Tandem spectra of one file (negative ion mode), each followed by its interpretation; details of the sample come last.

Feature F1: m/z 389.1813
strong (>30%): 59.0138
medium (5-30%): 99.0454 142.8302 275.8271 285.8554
Composition C18H29O9-; not identified further. Confidence 0.93. Retention time: 529 s. CE 30.
Peaks:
  99.0454 C5H7O2-
  59.0138 C2H3O2-

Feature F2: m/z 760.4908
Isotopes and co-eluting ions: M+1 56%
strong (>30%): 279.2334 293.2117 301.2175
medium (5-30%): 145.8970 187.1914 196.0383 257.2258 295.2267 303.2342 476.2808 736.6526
Level 3: PE 18:2_20:5 | C43H72NO8P | [M-H]-. Retention time: 531 s. CE 30.
Peaks:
  301.2175 C20H29O2-
  293.2117 C18H29O3-
  279.2334 C18H31O2-
  196.0383 C5H11NO5P-

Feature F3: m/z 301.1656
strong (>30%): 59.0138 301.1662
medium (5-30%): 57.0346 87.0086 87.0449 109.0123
Composition C15H25O6-; not identified further. Confidence 0.97. Retention time: 529 s. CE 30.
Peaks:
  301.1662 C15H25O6- precursor
  87.0449 C4H7O2-
  87.0086 C3H3O3-
  59.0138 C2H3O2-
  57.0346 C3H5O-

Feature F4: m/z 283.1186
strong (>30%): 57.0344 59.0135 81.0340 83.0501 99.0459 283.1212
Composition C14H19O6-; not identified further. Confidence 0.99. Retention time: 529 s. CE 30.
Peaks:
  283.1212 C14H19O6- precursor
  99.0459 C5H7O2-
  83.0501 C5H7O-
  81.0340 C5H5O-
  59.0135 C2H3O2-
  57.0344 C3H5O-
Possible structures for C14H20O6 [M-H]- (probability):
  Clonostachydiol, CC1CCC(O)C=CC(=O)OC(C)C(O)C=CC(=O)O1 (18%)
  10-epi-colletodiol, CC1CC=CC(=O)OC(C)CC(O)C(O)C=CC(=O)O1 (4%)
  none of these (78%)

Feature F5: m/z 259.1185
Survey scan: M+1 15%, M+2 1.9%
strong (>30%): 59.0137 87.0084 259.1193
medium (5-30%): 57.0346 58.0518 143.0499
Composition C12H19O6-; not identified further. Confidence 0.99. Retention time: 529 s. CE 30.
Peaks:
  259.1193 C12H19O6- precursor
  143.0499 C10H7O-
  87.0084 C3H3O3-
  59.0137 C2H3O2-
  57.0346 C3H5O-

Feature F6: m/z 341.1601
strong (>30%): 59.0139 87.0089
Composition C17H25O7-; not identified further. Confidence 0.99. Retention time: 529 s. CE 30.
Peaks:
  87.0089 C3H3O3-
  59.0139 C2H3O2-

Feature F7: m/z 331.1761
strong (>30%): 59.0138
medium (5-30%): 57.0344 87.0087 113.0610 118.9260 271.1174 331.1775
Composition C16H27O7-; not identified further. Confidence 0.98. Retention time: 528 s. CE 30.
Peaks:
  331.1775 C16H27O7- precursor
  113.0610 C6H9O2-
  87.0087 C3H3O3-
  59.0138 C2H3O2-
  57.0344 C3H5O-

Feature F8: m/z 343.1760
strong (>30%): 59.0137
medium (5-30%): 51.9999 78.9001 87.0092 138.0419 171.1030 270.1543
Composition C17H27O7-; not identified further. Confidence 0.99. Retention time: 529 s. CE 30.
Peaks:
  171.1030 C9H15O3-
  87.0092 C3H3O3-
  59.0137 C2H3O2-

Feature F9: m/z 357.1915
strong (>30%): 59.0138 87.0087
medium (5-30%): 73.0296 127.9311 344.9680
Composition C18H29O7-; not identified further. Confidence 0.97. Retention time: 530 s. CE 30.
Peaks:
  87.0087 C3H3O3-
  73.0296 C3H5O2-
  59.0138 C2H3O2-

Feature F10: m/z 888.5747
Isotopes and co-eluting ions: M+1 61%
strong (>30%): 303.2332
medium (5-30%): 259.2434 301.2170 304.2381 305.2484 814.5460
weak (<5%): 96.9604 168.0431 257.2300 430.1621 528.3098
C50H83NO10P-; most likely C48H80NO8P as [M+CH3COO]-. No structure assigned. Confidence 0.95. Retention time: 529 s. CE 30.
Peaks:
  528.3098 C27H47NO7P-
  305.2484 C20H33O2-
  303.2332 C20H31O2-
  301.2170 C20H29O2-
  259.2434 C19H31-
  168.0431 C4H11NO4P-

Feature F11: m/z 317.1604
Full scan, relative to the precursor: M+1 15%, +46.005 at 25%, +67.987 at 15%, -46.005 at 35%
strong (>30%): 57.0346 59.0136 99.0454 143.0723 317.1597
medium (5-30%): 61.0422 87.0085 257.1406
Composition C15H25O7-; not identified further. Confidence 0.92. Retention time: 530 s. CE 30.
Peaks:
  317.1597 C15H25O7- precursor
  143.0723 C7H11O3-
  99.0454 C5H7O2-
  87.0085 C3H3O3-
  59.0136 C2H3O2-
  57.0346 C3H5O-

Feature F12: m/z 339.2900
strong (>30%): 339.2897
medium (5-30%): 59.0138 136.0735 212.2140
Composition C21H39O3-; not identified further. Confidence 0.93. Retention time: 529 s. CE 30.
Peaks:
  339.2897 C21H39O3- precursor
  59.0138 C2H3O2-

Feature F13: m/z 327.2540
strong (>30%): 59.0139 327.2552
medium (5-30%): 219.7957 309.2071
Composition C19H35O4-; not identified further. Confidence 0.92. Retention time: 529 s. CE 30.
Peaks:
  327.2552 C19H35O4- precursor
  59.0139 C2H3O2-

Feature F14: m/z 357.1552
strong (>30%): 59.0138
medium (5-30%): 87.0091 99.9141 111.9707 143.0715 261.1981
Composition C17H25O8-; not identified further. Confidence 0.96. Retention time: 529 s. CE 30.
Peaks:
  143.0715 C7H11O3-
  87.0091 C3H3O3-
  59.0138 C2H3O2-

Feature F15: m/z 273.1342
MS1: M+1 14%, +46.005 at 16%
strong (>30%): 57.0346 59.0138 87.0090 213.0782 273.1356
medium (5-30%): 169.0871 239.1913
Composition C13H21O6-; not identified further. Confidence 1.00. Retention time: 530 s. CE 30.
Peaks:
  273.1356 C13H21O6- precursor
  169.0871 C9H13O3-
  87.0090 C3H3O3-
  59.0138 C2H3O2-
  57.0346 C3H5O-

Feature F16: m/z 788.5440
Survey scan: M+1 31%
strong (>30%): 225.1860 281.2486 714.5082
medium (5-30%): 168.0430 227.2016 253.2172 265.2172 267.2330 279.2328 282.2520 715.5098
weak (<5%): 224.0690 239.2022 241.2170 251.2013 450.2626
PC 32:2, C40H76NO8P, [M+CH3COO]-; phosphatidylcholine by its class-specific fragments. Retention time: 530 s. CE 30.
Peaks:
  714.5082 C39H73NO8P-
  450.2626 C21H41NO7P-
  281.2486 C18H33O2-
  279.2328 C18H31O2-
  267.2330 C17H31O2-
  265.2172 C17H29O2-
  253.2172 C16H29O2-
  227.2016 C14H27O2-
  225.1860 C14H25O2-
  168.0430 C4H11NO4P-

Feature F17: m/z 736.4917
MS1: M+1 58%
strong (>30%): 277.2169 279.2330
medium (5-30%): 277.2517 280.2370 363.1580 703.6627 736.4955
C41H71NO8P-; most likely C41H72NO8P as [M-H]-. No structure assigned. Confidence 0.94. Retention time: 529 s. CE 30.
Peaks:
  736.4955 C41H71NO8P- precursor
  363.1580 C16H28O7P-
  279.2330 C18H31O2-
  277.2169 C18H29O2-

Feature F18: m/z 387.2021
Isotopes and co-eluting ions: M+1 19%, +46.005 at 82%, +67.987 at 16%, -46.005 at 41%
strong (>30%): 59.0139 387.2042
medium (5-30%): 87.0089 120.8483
Composition C19H31O8-; not identified further. Confidence 0.93. Retention time: 530 s. CE 30.
Peaks:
  387.2042 C19H31O8- precursor
  87.0089 C3H3O3-
  59.0139 C2H3O2-

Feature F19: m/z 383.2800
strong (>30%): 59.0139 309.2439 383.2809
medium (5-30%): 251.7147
Composition C22H39O5-; not identified further. Confidence 0.91. Retention time: 528 s. CE 30.
Peaks:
  383.2809 C22H39O5- precursor
  309.2439 C19H33O3-
  59.0139 C2H3O2-

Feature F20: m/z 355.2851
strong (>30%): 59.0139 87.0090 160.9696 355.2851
Composition C21H39O4-; not identified further. Confidence 0.97. Retention time: 528 s. CE 30.
Peaks:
  355.2851 C21H39O4- precursor
  87.0090 C3H3O3-
  59.0139 C2H3O2-

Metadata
Mass spectrometer: Thermo Orbitrap ID-X Tribrid
Run type: pooled QC
Method: negative mode lipidomics, C18
Run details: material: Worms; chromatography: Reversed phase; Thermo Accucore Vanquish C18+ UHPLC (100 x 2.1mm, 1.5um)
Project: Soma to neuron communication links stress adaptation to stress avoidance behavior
